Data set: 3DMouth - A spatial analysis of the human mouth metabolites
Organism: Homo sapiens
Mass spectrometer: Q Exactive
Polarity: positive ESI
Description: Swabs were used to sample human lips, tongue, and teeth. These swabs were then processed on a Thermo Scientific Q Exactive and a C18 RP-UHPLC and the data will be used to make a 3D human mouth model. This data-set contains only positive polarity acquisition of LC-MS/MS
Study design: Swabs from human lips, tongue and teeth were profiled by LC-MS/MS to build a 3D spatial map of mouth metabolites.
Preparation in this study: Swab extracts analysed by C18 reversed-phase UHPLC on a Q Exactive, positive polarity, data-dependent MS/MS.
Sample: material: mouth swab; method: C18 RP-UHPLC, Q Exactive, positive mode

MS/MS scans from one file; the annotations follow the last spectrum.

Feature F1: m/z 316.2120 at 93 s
up to 10%: 81.0705 [C6H9+]; 103.0949; 114.0916 [C6H12NO+]; 115.0392 [C5H7O3+]; 116.1071 [C6H14NO+]; 123.0920; 128.1073 [C7H14NO+]; 158.1178 [C8H16NO2+]; 186.1492 [C10H20NO2+]
10 to 30%: 123.1171 [C9H15+]
over 30%: 102.0918 [C5H12NO+]; 316.2119 [C16H30NO5+ precursor]
Feature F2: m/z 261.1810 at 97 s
up to 10%: 100.0762 [C5H10NO+]; 112.0760 [C6H10NO+]; 115.0950; 159.1211; 173.0807
10 to 30%: 155.0703
over 30%: 114.0916 [C6H12NO+]; 158.1176 [C8H16NO2+]; 261.1808 [C12H25N2O4+ precursor]
Feature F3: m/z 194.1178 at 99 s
up to 10%: 89.0611; 106.0668 [C7H8N+]; 107.0506 [C7H7O+]; 109.9602; 121.0776; 123.0919; 124.0774 [C7H10NO+]; 133.0878; 136.0474; 137.1125; 141.9720; 142.9802; 143.1087; 149.1087; 158.1198; 170.9735; 171.0864; 175.0869; 177.0685; 188.9269
10 to 30%: 114.0916 [C6H12NO+]; 149.0710
over 30%: 135.0441 [C8H7O2+]; 194.1175 [C11H16NO2+ precursor]

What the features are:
F1 (316.2120): Ion C16H30NO5+, likely [M+H]+ of C16H29NO5; structure open. Estimated probability 0.91.
Chance of each structure for C16H29NO5 [M+H]+: COC(=O)CCC(=O)OCCN1C(C)(C)CC(O)CC1(C)C, p=25%; C=C(CC(=O)OC)OOCCN1C(C)(C)CC(O)CC1(C)C, p=9%; other, p=66%
F2 (261.1810): Ion C12H25N2O4+, likely [M+H]+ of C12H24N2O4; structure open.
Chance of each structure for C12H24N2O4 [M+H]+: [O-][N+]1(CCOCCN2CCOCC2)CCOCC1 (in silico), p=12%; other, p=88%
F3 (194.1178): Composition C11H16NO2+; not identified further. Estimated probability 0.98.
